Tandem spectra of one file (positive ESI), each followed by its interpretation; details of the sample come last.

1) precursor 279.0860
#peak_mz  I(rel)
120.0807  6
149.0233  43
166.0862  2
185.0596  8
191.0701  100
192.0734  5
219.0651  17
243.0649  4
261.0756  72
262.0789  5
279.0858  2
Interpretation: Ion formula C14H15O6+; adduct and structure open. Confidence 1.00. RT = 153 s.
Peak assignments: 149.0233: C8H5O3+ (C6H10O3 lost); 185.0596: C12H9O2+ (C2H6O4 lost); 191.0701: C11H11O3+ (C3H4O3 lost); 219.0651: C12H11O4+ (C2H4O2 lost); 261.0756: C14H13O5+ (H2O lost); 279.0858: precursor

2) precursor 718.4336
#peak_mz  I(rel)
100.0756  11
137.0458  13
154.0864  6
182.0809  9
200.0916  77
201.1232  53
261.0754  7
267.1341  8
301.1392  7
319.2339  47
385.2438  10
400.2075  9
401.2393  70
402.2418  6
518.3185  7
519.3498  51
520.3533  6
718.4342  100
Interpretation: Likely formula C32H59N7O11 ([M+H]+, ion C32H60N7O11+). Confidence 0.94. RT = 153 s.
Peak assignments: 100.0756: C5H10NO+; 137.0458: C5H5N4O+; 154.0864: C8H12NO2+; 182.0809: C9H12NO3+; 200.0916: C9H14NO4+; 201.1232: C9H17N2O3+; 261.0754: C14H13O5+; 301.1392: C13H21N2O6+; 319.2339: C14H31N4O4+; 400.2075: C18H30N3O7+; 518.3185: C23H44N5O8+; 519.3498: C23H47N6O7+ (C9H13NO4 lost); 718.4342: precursor

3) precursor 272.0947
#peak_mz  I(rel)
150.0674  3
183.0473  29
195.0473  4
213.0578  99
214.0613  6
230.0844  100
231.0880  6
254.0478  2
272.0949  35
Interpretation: Likely formula C12H17NO4S ([M+H]+, ion C12H18NO4S+). Confidence 0.97. RT = 114 s.
Peak assignments: 183.0473: C9H11O2S+ (C3H7NO2 lost); 195.0473: C10H11O2S+ (C2H7NO2 lost); 213.0578: C10H13O3S+ (C2H5NO lost); 230.0844: C10H16NO3S+ (C2H2O lost); 272.0949: precursor

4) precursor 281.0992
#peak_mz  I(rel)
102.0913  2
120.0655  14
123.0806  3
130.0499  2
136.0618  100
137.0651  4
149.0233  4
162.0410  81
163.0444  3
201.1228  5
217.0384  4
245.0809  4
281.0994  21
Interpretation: Likely formula C10H12N6O4 ([M+H]+, ion C10H13N6O4+). Confidence 0.98. RT = 105 s.
Chance of each structure for C10H12N6O4 [M+H]+: 3-hydroxy-2-(7H-purin-6-ylcarbamoylamino)butanoic acid, CC(O)C(NC(=O)Nc1ncnc2nc[nH]c12)C(=O)O, p=38%; something else, p=62%
Peak assignments: 120.0655: C4H10NO3+ (C6H3N5O lost); 136.0618: C5H6N5+ (C5H7NO4 lost); 162.0410: C6H4N5O+ (C4H9NO3 lost); 281.0994: precursor

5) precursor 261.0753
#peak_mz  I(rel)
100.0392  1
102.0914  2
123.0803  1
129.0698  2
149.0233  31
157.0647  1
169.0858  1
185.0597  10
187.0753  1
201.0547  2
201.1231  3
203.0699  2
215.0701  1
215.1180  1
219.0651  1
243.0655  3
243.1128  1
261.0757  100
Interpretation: Ion formula C14H13O5+; adduct and structure open. Confidence 0.99. RT = 153 s.
Peak assignments: 129.0698: C10H9+ (C4H4O5 lost); 149.0233: C8H5O3+ (C6H8O2 lost); 185.0597: C12H9O2+ (C2H4O3 lost); 187.0753: C12H11O2+ (C2H2O3 lost); 201.0547: C12H9O3+ (C2H4O2 lost); 203.0699: C12H11O3+ (C2H2O2 lost); 215.0701: C13H11O3+ (CH2O2 lost); 243.0655: C14H11O4+ (H2O lost); 261.0757: precursor

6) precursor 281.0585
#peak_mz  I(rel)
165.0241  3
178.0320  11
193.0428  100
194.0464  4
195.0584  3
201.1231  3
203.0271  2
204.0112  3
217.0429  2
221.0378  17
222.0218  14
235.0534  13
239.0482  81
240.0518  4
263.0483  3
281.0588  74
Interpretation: Likely formula C12H12N2O4S ([M+H]+, ion C12H13N2O4S+). Confidence 1.00. RT = 127 s.
Chance of each structure for C12H12N2O4S [M+H]+: CC(=O)NC(Cc1cc(O)c2ncsc2c1)C(=O)O (in silico), p=16%; CC(=O)NC(Cc1ccc(O)c2ncsc12)C(=O)O (in silico), p=3%; something else, p=81%
Peak assignments: 178.0320: C9H8NOS+ (C3H5NO3 lost); 193.0428: C9H9N2OS+ (C3H4O3 lost); 221.0378: C10H9N2O2S+ (C2H4O2 lost); 222.0218: C10H8NO3S+ (C2H5NO lost); 235.0534: C11H11N2O2S+ (CH2O2 lost); 239.0482: C10H11N2O3S+ (C2H2O lost); 281.0588: precursor

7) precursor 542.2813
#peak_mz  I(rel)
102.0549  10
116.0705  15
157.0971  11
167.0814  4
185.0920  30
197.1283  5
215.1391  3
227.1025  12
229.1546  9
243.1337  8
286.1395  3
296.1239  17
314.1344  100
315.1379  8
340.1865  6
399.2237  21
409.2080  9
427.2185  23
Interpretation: Likely formula C24H39N5O9 ([M+H]+, ion C24H40N5O9+). Confidence 1.00. RT = 143 s.
Peak assignments: 102.0549: C4H8NO2+; 116.0705: C5H10NO2+; 157.0971: C7H13N2O2+; 167.0814: C8H11N2O2+; 185.0920: C8H13N2O3+; 197.1283: C10H17N2O2+; 227.1025: C10H15N2O4+; 229.1546: C11H21N2O3+; 243.1337: C11H19N2O4+; 296.1239: C13H18N3O5+; 314.1344: C13H20N3O6+; 340.1865: C16H26N3O5+; 399.2237: C18H31N4O6+ (C6H9NO3 lost); 409.2080: C19H29N4O6+ (C5H11NO3 lost); 427.2185: C19H31N4O7+ (C5H9NO2 lost)

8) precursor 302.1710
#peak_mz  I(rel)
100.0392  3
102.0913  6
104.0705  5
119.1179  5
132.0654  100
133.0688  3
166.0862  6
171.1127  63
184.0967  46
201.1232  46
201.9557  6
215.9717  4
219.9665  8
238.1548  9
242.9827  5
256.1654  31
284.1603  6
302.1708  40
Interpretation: Ion formula C13H24N3O5+; adduct and structure open. Confidence 0.98. RT = 36 s.
Peak assignments: 102.0913: C5H12NO+; 104.0705: C4H10NO2+ (C9H14N2O3 lost); 119.1179: C5H15N2O+ (C8H9NO4 lost); 132.0654: C5H10NO3+ (C8H14N2O2 lost); 166.0862: C9H12NO2+ (C4H12N2O3 lost); 171.1127: C8H15N2O2+ (C5H9NO3 lost); 184.0967: C9H14NO3+ (C4H10N2O2 lost); 201.1232: C9H17N2O3+ (C4H7NO2 lost); 238.1548: C12H20N3O2+ (CH2O2 + H2O lost); 256.1654: C12H22N3O3+ (CH2O2 lost); 284.1603: C13H22N3O4+ (H2O lost); 302.1708: precursor

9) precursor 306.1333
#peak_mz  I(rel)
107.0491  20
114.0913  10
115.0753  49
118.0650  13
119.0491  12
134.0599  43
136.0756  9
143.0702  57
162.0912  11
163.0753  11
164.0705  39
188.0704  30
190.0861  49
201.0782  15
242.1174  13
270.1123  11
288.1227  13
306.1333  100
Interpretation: Likely formula C16H19NO5 ([M+H]+, ion C16H20NO5+). Confidence 0.86. RT = 150 s.
Peak assignments: 107.0491: C7H7O+ (C9H13NO4 lost); 114.0913: C6H12NO+ (C10H8O4 lost); 115.0753: C6H11O2+ (C10H9NO3 lost); 118.0650: C8H8N+ (C8H12O5 lost); 119.0491: C8H7O+ (C8H13NO4 lost); 134.0599: C8H8NO+ (C8H12O4 lost); 136.0756: C8H10NO+ (C8H10O4 lost); 143.0702: C7H11O3+ (C9H9NO2 lost); 162.0912: C10H12NO+ (C6H8O4 lost); 163.0753: C10H11O2+ (C6H9NO3 lost); 164.0705: C9H10NO2+ (C7H10O3 lost); 188.0704: C11H10NO2+ (C5H10O3 lost); 190.0861: C11H12NO2+ (C5H8O3 lost); 201.0782: C12H11NO2+•; 242.1174: C15H16NO2+ (CH2O2 + H2O lost); 270.1123: C16H16NO3+ (2 H2O lost); 288.1227: C16H18NO4+ (H2O lost); 306.1333: precursor

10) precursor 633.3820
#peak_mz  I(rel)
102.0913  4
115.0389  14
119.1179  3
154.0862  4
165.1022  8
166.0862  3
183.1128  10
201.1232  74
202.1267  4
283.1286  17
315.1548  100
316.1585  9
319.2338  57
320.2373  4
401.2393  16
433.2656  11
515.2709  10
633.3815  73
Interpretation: Likely formula C28H52N6O10 ([M+H]+, ion C28H53N6O10+). Class: Fatty Acyls. Confidence 0.99. RT = 157 s.
Peak assignments: 115.0389: C5H7O3+; 154.0862: C8H12NO2+; 165.1022: C9H13N2O+; 183.1128: C9H15N2O2+; 201.1232: C9H17N2O3+; 283.1286: C13H19N2O5+; 315.1548: C14H23N2O6+; 319.2338: C14H31N4O4+; 433.2656: C19H37N4O7+; 515.2709: C23H39N4O9+ (C5H14N2O lost); 633.3815: precursor

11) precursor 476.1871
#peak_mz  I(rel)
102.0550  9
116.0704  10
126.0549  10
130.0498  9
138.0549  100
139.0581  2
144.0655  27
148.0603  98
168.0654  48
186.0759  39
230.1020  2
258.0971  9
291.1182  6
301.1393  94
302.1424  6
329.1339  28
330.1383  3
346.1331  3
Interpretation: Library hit: (anNAM)-Ae; C19H29N3O11; [M+H]+; CC(=O)NC1C2OCC(O2)C(O)C1OC(C)C(=O)NC(C)C(=O)NC(CCC(=O)O)C(=O)O. RT = 73 s.
Peak assignments: 102.0550: C4H8NO2+; 116.0704: C5H10NO2+; 126.0549: C6H8NO2+; 130.0498: C5H8NO3+; 138.0549: C7H8NO2+; 144.0655: C6H10NO3+; 148.0603: C5H10NO4+ (*NC(CCC(=O)O)C(=O)O); 168.0654: C8H10NO3+; 186.0759: C8H12NO4+ (*C1C(O)C2COC(O2)C1NC(C)=O); 230.1020: C10H16NO5+ (*C(C)OC1C(O)C2COC(O2)C1NC(C)=O); 258.0971: C11H16NO6+ (*C(=O)C(C)OC1C(O)C2COC(O2)C1NC(C)=O); 301.1393: C13H21N2O6+ (*C(C)NC(=O)C(C)OC1C(O)C2COC(O2)C1NC(C)=O); 329.1339: C14H21N2O7+ (*C(=O)C(C)NC(=O)C(C)OC1C(O)C2COC(O2)C1NC(C)=O)

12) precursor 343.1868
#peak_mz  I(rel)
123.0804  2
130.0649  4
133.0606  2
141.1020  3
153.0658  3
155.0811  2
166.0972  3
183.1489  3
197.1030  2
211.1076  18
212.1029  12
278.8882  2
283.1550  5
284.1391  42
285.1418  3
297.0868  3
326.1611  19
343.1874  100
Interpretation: Likely formula C17H22N6O2 ([M+H]+, ion C17H23N6O2+). Confidence 0.95. RT = 63 s.
Peak assignments: 130.0649: C9H8N+; 141.1020: C7H13N2O+; 153.0658: C7H9N2O2+ (C10H14N4 lost); 155.0811: C7H11N2O2+ (C10H12N4 lost); 166.0972: C8H12N3O+ (C9H11N3O lost); 183.1489: C10H19N2O+ (C7H4N4O lost); 197.1030: C8H13N4O2+ (C9H10N2 lost); 283.1550: C16H19N4O+ (CH4N2O lost); 284.1391: C16H18N3O2+ (CH5N3 lost); 326.1611: C17H20N5O2+ (NH3 lost); 343.1874: precursor

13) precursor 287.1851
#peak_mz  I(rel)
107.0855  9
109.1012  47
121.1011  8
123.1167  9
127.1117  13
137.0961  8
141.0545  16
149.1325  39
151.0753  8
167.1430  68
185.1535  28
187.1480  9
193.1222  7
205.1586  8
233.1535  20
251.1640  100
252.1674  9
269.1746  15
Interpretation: Likely formula C15H26O5 ([M+H]+, ion C15H27O5+). Confidence 0.92. RT = 165 s.
Peak assignments: 107.0855: C8H11+ (C7H16O5 lost); 109.1012: C8H13+ (C7H14O5 lost); 121.1011: C9H13+ (C6H14O5 lost); 123.1167: C9H15+ (C6H12O5 lost); 127.1117: C8H15O+ (C7H12O4 lost); 137.0961: C9H13O+ (C6H14O4 lost); 141.0545: C7H9O3+ (C8H18O2 lost); 149.1325: C11H17+ (C4H10O5 lost); 151.0753: C9H11O2+ (C6H16O3 lost); 167.1430: C11H19O+ (C4H8O4 lost); 185.1535: C11H21O2+ (C4H6O3 lost); 187.1480: C14H19+ (CH8O5 lost); 193.1222: C12H17O2+ (C3H10O3 lost); 205.1586: C14H21O+ (CH6O4 lost); 233.1535: C15H21O2+ (3 H2O lost); 251.1640: C15H23O3+ (2 H2O lost); 269.1746: C15H25O4+ (H2O lost)

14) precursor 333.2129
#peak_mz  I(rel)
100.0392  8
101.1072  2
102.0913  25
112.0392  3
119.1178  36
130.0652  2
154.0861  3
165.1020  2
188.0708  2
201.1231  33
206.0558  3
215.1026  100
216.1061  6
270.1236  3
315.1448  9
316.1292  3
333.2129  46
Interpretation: Likely formula C14H28N4O5 ([M+H]+, ion C14H29N4O5+). Confidence 0.96. RT = 100 s.
Chance of each structure for C14H28N4O5 [M+H]+: NCCCCCN(O)C(=O)CCC(=O)NCCCCC[N+](=O)[O-] (in silico), p=18%; something else, p=82%
Peak assignments: 100.0392: C4H6NO2+; 102.0913: C5H12NO+; 119.1178: C5H15N2O+; 201.1231: C9H17N2O3+ (C5H12N2O2 lost); 215.1026: C9H15N2O4+ (C5H14N2O lost); 333.2129: precursor

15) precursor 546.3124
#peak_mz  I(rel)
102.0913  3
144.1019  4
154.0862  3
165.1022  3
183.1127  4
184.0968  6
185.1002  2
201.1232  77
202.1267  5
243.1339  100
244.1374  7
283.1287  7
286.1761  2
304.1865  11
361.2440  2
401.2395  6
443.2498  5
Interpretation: Likely formula C24H43N5O9 ([M+H]+, ion C24H44N5O9+). Confidence 0.95. RT = 166 s.
Chance of each structure for C24H43N5O9 [M+H]+: CC(=O)N(O)CCCCCNC(=O)CCC(=O)N(O)CCCCCNC(=O)CCC(=O)N(O)CCCC=O (in silico), p=16%; CC(=O)N(O)CCCCCNC(=O)CCC(=O)N(O)CCCCCNC(=O)CCC(=O)NCCCC(=O)O (in silico), p=4%; something else, p=80%
Peak assignments: 144.1019: C7H14NO2+; 184.0968: C9H14NO3+; 201.1232: C9H17N2O3+; 243.1339: C11H19N2O4+; 283.1287: C13H19N2O5+; 304.1865: C13H26N3O5+; 401.2395: C18H33N4O6+ (C6H11NO3 lost); 443.2498: C20H35N4O7+ (C4H9NO2 lost)

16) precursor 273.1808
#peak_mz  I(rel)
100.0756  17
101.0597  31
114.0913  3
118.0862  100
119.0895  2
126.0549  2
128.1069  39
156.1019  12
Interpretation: Likely formula C13H24N2O4 ([M+H]+, ion C13H25N2O4+). Class: Carboxylic acids and derivatives. Confidence 0.96. RT = 158 s.
Peak assignments: 100.0756: C5H10NO+ (C8H15NO3 lost); 101.0597: C5H9O2+ (C8H16N2O2 lost); 118.0862: C5H12NO2+ (C8H13NO2 lost); 128.1069: C7H14NO+ (C6H11NO3 lost); 156.1019: C8H14NO2+ (C5H11NO2 lost)

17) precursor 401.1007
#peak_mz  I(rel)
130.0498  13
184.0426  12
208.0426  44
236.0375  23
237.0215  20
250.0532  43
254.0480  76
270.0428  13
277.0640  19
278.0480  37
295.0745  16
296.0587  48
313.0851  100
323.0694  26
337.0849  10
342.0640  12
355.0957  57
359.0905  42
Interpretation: Likely formula C16H20N2O8S ([M+H]+, ion C16H21N2O8S+). Class: Carboxylic acids and derivatives. Confidence 1.00. RT = 102 s.
Chance of each structure for C16H20N2O8S [M+H]+: CC(=O)NC(CSc1cc(CC(NC(C)=O)C(=O)O)cc(O)c1O)C(=O)O (in silico), p=7%; CC(=O)NC(CSc1c(CC(NC(C)=O)C(=O)O)ccc(O)c1O)C(=O)O (in silico), p=3%; something else, p=90%
Peak assignments: 130.0498: C5H8NO3+; 184.0426: C8H10NO2S+; 208.0426: C10H10NO2S+ (C6H11NO6 lost); 236.0375: C11H10NO3S+ (C5H11NO5 lost); 237.0215: C11H9O4S+ (C5H12N2O4 lost); 250.0532: C12H12NO3S+ (C4H9NO5 lost); 254.0480: C11H12NO4S+ (C5H9NO4 lost); 270.0428: C11H12NO5S+ (C5H9NO3 lost); 277.0640: C13H13N2O3S+ (C3H8O5 lost); 278.0480: C13H12NO4S+ (C3H9NO4 lost); 295.0745: C13H15N2O4S+ (C3H6O4 lost); 296.0587: C13H14NO5S+ (C3H7NO3 lost); 313.0851: C13H17N2O5S+ (C3H4O3 lost); 323.0694: C14H15N2O5S+ (C2H6O3 lost); 337.0849: C15H17N2O5S+ (CH2O2 + H2O lost); 342.0640: C14H16NO7S+ (C2H5NO lost); 355.0957: C15H19N2O6S+ (CH2O2 lost); 359.0905: C14H19N2O7S+ (C2H2O lost)

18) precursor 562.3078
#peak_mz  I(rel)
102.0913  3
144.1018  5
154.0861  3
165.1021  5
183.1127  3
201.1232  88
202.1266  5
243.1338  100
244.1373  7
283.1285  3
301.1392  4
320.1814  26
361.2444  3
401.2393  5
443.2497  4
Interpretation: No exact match. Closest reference: MFO-1, CC(=O)N(O)CCCCCNC(=O)CCC(=O)N(O)CCCCCNC(=O)CCC(=O)N(O)CCCCC(=O)O ([M+H]+ 576.3239), shifted by -14.0157 (-CH2). 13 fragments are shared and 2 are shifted. Ion C24H44N5O10+, neutral C24H43N5O10. The link is tentative. RT = 161 s.
Peak assignments: 102.0913: C5H12NO+; 144.1018: C7H14NO2+; 154.0861: C8H12NO2+; 165.1021: C9H13N2O+; 183.1127: C9H15N2O2+; 201.1232: C9H17N2O3+; 243.1338: C11H19N2O4+; 283.1285: C13H19N2O5+; 301.1392: C13H21N2O6+; 320.1814: C13H26N3O6+; 361.2444: C16H33N4O5+; 443.2497: C20H35N4O7+ (C4H9NO3 lost)

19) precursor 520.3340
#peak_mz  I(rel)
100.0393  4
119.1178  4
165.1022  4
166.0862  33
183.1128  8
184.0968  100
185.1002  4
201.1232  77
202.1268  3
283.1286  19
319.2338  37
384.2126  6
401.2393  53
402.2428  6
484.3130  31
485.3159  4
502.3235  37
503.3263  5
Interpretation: Likely formula C23H45N5O8 ([M+H]+, ion C23H46N5O8+). Class: Fatty Acyls. Confidence 0.98. RT = 121 s.
Peak assignments: 100.0393: C4H6NO2+; 166.0862: C9H12NO2+; 183.1128: C9H15N2O2+; 184.0968: C9H14NO3+; 201.1232: C9H17N2O3+; 283.1286: C13H19N2O5+; 319.2338: C14H31N4O4+; 401.2393: C18H33N4O6+ (C5H13NO2 lost); 484.3130: C23H42N5O6+ (2 H2O lost); 502.3235: C23H44N5O7+ (H2O lost)

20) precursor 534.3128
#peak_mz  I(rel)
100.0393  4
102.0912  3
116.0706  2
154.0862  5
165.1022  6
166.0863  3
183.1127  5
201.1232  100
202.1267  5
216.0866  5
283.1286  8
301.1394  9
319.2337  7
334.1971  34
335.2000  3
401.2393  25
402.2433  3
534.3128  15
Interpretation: Likely formula C23H43N5O9 ([M+H]+, ion C23H44N5O9+). Confidence 0.98. RT = 132 s.
Peak assignments: 100.0393: C4H6NO2+; 154.0862: C8H12NO2+; 165.1022: C9H13N2O+; 183.1127: C9H15N2O2+; 201.1232: C9H17N2O3+; 216.0866: C9H14NO5+; 283.1286: C13H19N2O5+; 301.1394: C13H21N2O6+; 319.2337: C14H31N4O4+; 334.1971: C14H28N3O6+; 401.2393: C18H33N4O6+ (C5H11NO3 lost); 534.3128: precursor

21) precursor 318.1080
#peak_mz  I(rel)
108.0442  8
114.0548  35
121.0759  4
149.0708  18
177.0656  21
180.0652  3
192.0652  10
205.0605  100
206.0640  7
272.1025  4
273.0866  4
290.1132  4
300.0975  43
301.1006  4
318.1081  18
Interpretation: Ion formula C15H16N3O5+; adduct and structure open. Confidence 1.00. RT = 155 s.
Peak assignments: 108.0442: C6H6NO+; 114.0548: C5H8NO2+; 121.0759: C7H9N2+ (C8H7NO5 lost); 149.0708: C8H9N2O+ (C7H7NO4 lost); 177.0656: C9H9N2O2+ (C6H7NO3 lost); 192.0652: C10H10NO3+ (C5H6N2O2 lost); 205.0605: C10H9N2O3+ (C5H7NO2 lost); 272.1025: C14H14N3O3+ (CH2O2 lost); 300.0975: C15H14N3O4+ (H2O lost); 318.1081: precursor

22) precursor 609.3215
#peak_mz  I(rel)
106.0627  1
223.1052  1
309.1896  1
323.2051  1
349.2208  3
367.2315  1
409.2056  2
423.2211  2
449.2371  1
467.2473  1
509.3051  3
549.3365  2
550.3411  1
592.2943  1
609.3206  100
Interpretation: C26H46N6O9, seen as [M+Na]+; assigned to desmethylenylnocardamine, O=C1CCC(=O)N(O)CCCCCNC(=O)CCC(=O)N(O)CCCCNC(=O)CCC(=O)N(O)CCCCCN1. Confidence 0.97. RT = 164 s.
Chance of each structure for C26H46N6O9 [M+Na]+: desmethylenylnocardamine, O=C1CCC(=O)N(O)CCCCCNC(=O)CCC(=O)N(O)CCCCNC(=O)CCC(=O)N(O)CCCCCN1, p=97%; something else, p=3%
Peak assignments: 106.0627: C5H9NNa+; 223.1052: C9H16N2NaO3+; 409.2056: C17H30N4NaO6+; 449.2371: C20H34N4NaO6+ (C6H12N2O3 lost); 509.3051: C22H42N6NaO6+ (C4H4O3 lost); 592.2943: C26H43N5NaO9+ (NH3 lost); 609.3206: precursor

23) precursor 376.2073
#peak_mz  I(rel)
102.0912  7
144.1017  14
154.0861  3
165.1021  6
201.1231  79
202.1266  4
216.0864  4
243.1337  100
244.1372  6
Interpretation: Likely formula C16H29N3O7 ([M+H]+, ion C16H30N3O7+). Confidence 0.95. RT = 140 s.
Chance of each structure for C16H29N3O7 [M+H]+: CC(=O)N(O)CCCCCNC(=O)CCC(=O)N(O)CCCCC(=O)O (in silico), p=22%; something else, p=78%
Peak assignments: 102.0912: C5H12NO+; 144.1017: C7H14NO2+; 165.1021: C9H13N2O+; 201.1231: C9H17N2O3+ (C7H13NO4 lost); 243.1337: C11H19N2O4+ (C5H11NO3 lost)

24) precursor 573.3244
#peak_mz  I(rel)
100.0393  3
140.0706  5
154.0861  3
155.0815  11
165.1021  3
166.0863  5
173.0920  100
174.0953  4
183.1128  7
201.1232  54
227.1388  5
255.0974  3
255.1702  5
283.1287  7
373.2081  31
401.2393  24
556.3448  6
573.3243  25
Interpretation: Likely formula C25H44N6O9 ([M+H]+, ion C25H45N6O9+). Class: Macrolactams. Confidence 0.99. RT = 157 s.
Chance of each structure for C25H44N6O9 [M+H]+: O=C1CCC(=O)N(O)CCCCCNC(=O)CCC(=O)N(O)CCCCNC(=O)CCC(=O)N(O)CCCCN1, p=18%; O=C1CCC(=O)N(O)CCCCCNC(=O)CCC(=O)N(O)CCCNC(=O)CCC(=O)N(O)CCCCCN1 (in silico), p=7%; something else, p=75%
Peak assignments: 140.0706: C7H10NO2+; 155.0815: C7H11N2O2+; 166.0863: C9H12NO2+; 173.0920: C7H13N2O3+; 183.1128: C9H15N2O2+; 201.1232: C9H17N2O3+; 227.1388: C11H19N2O3+; 255.1702: C13H23N2O3+; 283.1287: C13H19N2O5+; 373.2081: C16H29N4O6+; 401.2393: C18H33N4O6+ (C7H12N2O3 lost); 573.3243: precursor

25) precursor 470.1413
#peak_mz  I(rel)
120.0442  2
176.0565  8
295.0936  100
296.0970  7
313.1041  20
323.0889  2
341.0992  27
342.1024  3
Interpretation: Likely formula C20H19N7O7 ([M+H]+, ion C20H20N7O7+). Confidence 0.98. RT = 95 s.
Chance of each structure for C20H19N7O7 [M+H]+: N=c1nc(O)c2nc(CN(C=O)c3ccc(C(=O)NC(CCC(=O)O)C(=O)O)cc3)cnc2[nH]1, p=45%; something else, p=55%
Peak assignments: 176.0565: C7H6N5O+; 295.0936: C14H11N6O2+ (C6H9NO5 lost); 313.1041: C14H13N6O3+ (C6H7NO4 lost); 341.0992: C15H13N6O4+ (C5H7NO3 lost)

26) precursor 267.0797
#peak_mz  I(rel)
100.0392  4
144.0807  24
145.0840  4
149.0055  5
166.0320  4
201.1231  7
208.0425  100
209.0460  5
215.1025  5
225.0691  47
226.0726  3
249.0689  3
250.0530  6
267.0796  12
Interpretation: Likely formula C12H14N2O3S ([M+H]+, ion C12H15N2O3S+). Confidence 0.94. RT = 158 s.
Peak assignments: 100.0392: C4H6NO2+ (C8H9NOS lost); 144.0807: C10H10N+ (C2H5NO3S lost); 149.0055: C8H5OS+ (C4H10N2O2 lost); 208.0425: C10H10NO2S+ (C2H5NO lost); 225.0691: C10H13N2O2S+ (C2H2O lost); 250.0530: C12H12NO3S+ (NH3 lost); 267.0796: precursor

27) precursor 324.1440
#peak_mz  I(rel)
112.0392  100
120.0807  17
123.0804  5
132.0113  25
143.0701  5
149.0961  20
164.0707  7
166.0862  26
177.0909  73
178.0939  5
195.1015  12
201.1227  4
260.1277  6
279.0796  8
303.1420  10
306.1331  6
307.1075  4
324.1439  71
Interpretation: Likely formula C16H21NO6 ([M+H]+, ion C16H22NO6+). Confidence 0.83. RT = 165 s.
Peak assignments: 112.0392: C5H6NO2+; 120.0807: C8H10N+; 143.0701: C7H11O3+ (C9H11NO3 lost); 149.0961: C10H13O+ (C6H9NO5 lost); 164.0707: C9H10NO2+ (C7H12O4 lost); 166.0862: C9H12NO2+ (C7H10O4 lost); 177.0909: C11H13O2+ (C5H9NO4 lost); 195.1015: C11H15O3+ (C5H7NO3 lost); 260.1277: C15H18NO3+ (CH2O2 + H2O lost); 306.1331: C16H20NO5+ (H2O lost); 324.1439: precursor

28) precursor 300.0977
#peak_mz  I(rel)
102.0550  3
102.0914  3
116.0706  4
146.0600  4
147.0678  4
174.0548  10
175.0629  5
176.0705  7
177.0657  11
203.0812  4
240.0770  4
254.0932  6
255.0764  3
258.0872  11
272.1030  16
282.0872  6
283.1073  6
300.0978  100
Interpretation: Ion formula C15H14N3O4+; adduct and structure open. Confidence 0.97. RT = 156 s.
Peak assignments: 102.0550: C4H8NO2+ (C11H6N2O2 lost); 146.0600: C9H8NO+ (C6H6N2O3 lost); 147.0678: C9H9NO+•; 174.0548: C10H8NO2+ (C5H6N2O2 lost); 175.0629: C10H9NO2+•; 176.0705: C10H10NO2+ (C5H4N2O2 lost); 177.0657: C9H9N2O2+ (C6H5NO2 lost); 203.0812: C11H11N2O2+ (C4H3NO2 lost); 240.0770: C13H10N3O2+ (C2H4O2 lost); 254.0932: C14H12N3O2+ (CH2O2 lost); 255.0764: C14H11N2O3+ (CH3NO lost); 258.0872: C13H12N3O3+ (C2H2O lost); 272.1030: C14H14N3O3+ (CO lost); 282.0872: C15H12N3O3+ (H2O lost); 300.0978: precursor

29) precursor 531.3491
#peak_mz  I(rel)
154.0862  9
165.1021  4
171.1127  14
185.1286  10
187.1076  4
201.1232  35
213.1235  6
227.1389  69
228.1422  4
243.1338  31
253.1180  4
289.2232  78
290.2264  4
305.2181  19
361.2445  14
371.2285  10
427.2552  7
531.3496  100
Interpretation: Likely formula C24H46N6O7 ([M+H]+, ion C24H47N6O7+). Class: Fatty Acyls. Confidence 0.97. RT = 122 s.
Chance of each structure for C24H46N6O7 [M+H]+: CC(=O)NCCCCCNC(=O)CCC(=O)N(O)CCCCCNC(=O)CCC(=O)N(O)CCCCN (in silico), p=7%; CC(=O)N(O)CCCCCNC(=O)CCC(=O)N(O)CCCCCNC(=O)CCC(=O)NCCCCN (in silico), p=5%; something else, p=88%
Peak assignments: 154.0862: C8H12NO2+; 165.1021: C9H13N2O+; 171.1127: C8H15N2O2+; 185.1286: C9H17N2O2+; 187.1076: C8H15N2O3+; 201.1232: C9H17N2O3+; 213.1235: C10H17N2O3+; 227.1389: C11H19N2O3+; 243.1338: C11H19N2O4+; 253.1180: C12H17N2O4+; 289.2232: C13H29N4O3+; 305.2181: C13H29N4O4+; 361.2445: C16H33N4O5+ (C8H14N2O2 lost); 371.2285: C17H31N4O5+ (C7H16N2O2 lost); 427.2552: C20H35N4O6+ (C4H12N2O lost); 531.3496: precursor

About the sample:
Source: Streptomyces sp.
Instrument: Q Exactive
Extract: methanol
Method: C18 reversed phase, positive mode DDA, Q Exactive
Medium: ISP-2 agar
Time: 14 days
Material: culture extract
Project: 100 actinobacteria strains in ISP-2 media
